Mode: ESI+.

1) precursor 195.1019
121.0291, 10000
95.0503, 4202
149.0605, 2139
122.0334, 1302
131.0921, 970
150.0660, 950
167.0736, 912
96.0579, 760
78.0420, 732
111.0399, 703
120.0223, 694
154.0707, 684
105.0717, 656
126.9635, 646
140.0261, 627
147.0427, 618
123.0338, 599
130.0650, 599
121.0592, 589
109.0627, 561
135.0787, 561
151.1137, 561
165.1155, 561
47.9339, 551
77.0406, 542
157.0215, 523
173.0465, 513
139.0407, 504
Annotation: Composition C11H15O3+; not identified further. (p = 0.99). Retention 5.9 min.
Fragment ions: m/z 95.0503 C6H7O+ loss of C5H8O2; m/z 121.0291 C7H5O2+ loss of C4H10O; m/z 149.0605 C9H9O2+ loss of C2H6O
Structure candidates for C11H14O3 [M+H]+, most likely first: Butyl paraben, CCCCOC(=O)c1ccc(O)cc1, p=0.07; Isobutyl 4-hydroxybenzoate, CC(C)COC(=O)c1ccc(O)cc1, p=0.04; other, p=0.89

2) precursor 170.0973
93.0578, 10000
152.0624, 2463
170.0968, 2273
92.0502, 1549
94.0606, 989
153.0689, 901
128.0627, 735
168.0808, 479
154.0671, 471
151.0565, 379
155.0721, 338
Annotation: Composition C12H12N+; not identified further. Likely class: Benzene and substituted derivatives. (p = 1.00). Retention 6.1 min.
Fragment ions: m/z 92.0502 C6H6N+ loss of C6H6; m/z 153.0689 C12H9+ loss of NH3; m/z 170.0968 precursor

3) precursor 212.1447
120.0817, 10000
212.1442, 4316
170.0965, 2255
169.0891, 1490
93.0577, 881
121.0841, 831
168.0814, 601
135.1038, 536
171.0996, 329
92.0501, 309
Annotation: C15H18N+; most likely C15H17N as [M+H]+. No structure assigned. Likely class: Benzene and substituted derivatives. (p = 0.98). Retention 7.1 min.
Fragment ions: m/z 120.0817 C8H10N+ loss of C7H8; m/z 168.0814 C12H10N+ loss of C3H8; m/z 170.0965 C12H12N+ loss of C3H6; m/z 212.1442 precursor
Structure candidates for C15H17N [M+H]+, most likely first: N-phenyl-4-propan-2-ylaniline, CC(C)c1ccc(Nc2ccccc2)cc1, p=0.60; other, p=0.40

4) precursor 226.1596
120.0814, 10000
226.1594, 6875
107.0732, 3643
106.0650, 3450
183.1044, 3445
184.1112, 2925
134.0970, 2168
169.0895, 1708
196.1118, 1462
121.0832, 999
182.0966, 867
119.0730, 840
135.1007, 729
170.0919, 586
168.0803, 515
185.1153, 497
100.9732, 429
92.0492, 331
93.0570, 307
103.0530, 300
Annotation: Composition C16H20N+; not identified further. (p = 1.00). Retention 7.5 min.
Fragment ions: m/z 106.0650 C7H8N+ loss of C9H12; m/z 120.0814 C8H10N+ loss of C8H10; m/z 134.0970 C9H12N+ loss of C7H8; m/z 168.0803 C12H10N+ loss of C4H10; m/z 182.0966 C13H12N+ loss of C3H8; m/z 184.1112 C13H14N+ loss of C3H6; m/z 196.1118 C14H14N+ loss of C2H6; m/z 226.1594 precursor

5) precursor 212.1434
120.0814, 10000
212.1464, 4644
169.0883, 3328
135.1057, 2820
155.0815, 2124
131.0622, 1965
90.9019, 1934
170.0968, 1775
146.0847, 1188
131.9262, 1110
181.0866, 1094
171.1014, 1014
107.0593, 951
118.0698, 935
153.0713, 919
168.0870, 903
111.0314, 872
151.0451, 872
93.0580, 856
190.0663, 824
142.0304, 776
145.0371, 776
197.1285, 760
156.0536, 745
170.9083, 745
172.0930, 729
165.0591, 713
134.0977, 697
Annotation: C15H18N+; most likely C15H17N as [M+H]+. No structure assigned. Likely class: Benzene and substituted derivatives. (p = 0.96). Retention 8.2 min.
Fragment ions: m/z 120.0814 C8H10N+ loss of C7H8; m/z 134.0977 C9H12N+ loss of C6H6; m/z 153.0713 C12H9+ loss of C3H9N; m/z 170.0968 C12H12N+ loss of C3H6

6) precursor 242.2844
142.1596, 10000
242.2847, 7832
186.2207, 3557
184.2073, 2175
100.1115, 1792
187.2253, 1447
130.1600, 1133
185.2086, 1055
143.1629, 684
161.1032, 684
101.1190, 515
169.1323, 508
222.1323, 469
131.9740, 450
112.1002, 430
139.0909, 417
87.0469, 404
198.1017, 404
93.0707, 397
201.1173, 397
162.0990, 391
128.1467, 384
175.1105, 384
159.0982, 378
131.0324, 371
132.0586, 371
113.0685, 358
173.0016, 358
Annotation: [M]+ of C16H36N: Tetrabutylammonium, CCCC[N+](CCCC)(CCCC)CCCC, or an isomer much like it. Likely class: Organonitrogen compounds. (p = 0.91). Retention 11.0 min.
Fragment ions: m/z 100.1115 C6H14N+ loss of C10H22; m/z 130.1600 C8H20N+ loss of C8H16; m/z 142.1596 C9H20N+ loss of C7H16; m/z 184.2073 C12H26N+ loss of C4H10; m/z 186.2207 C12H28N+ loss of C4H8; m/z 242.2847 precursor
Structure candidates for C16H36N [M]+, most likely first: Tetrabutylammonium, CCCC[N+](CCCC)(CCCC)CCCC, p=0.46; other, p=0.54

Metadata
MS platform: maXis
Study design: Bacillus subtilis and Bacillus pumilus were inoculated with maize seed coat in soil and agar, and the rhizosphere was extracted with 80% methanol. The design compares inoculated samples with an LB-only control and soil-and-agar background.
Run type: blank
Method: C18 column, positive mode, maXis
Project: 2015 10 05 BacilliInteractions
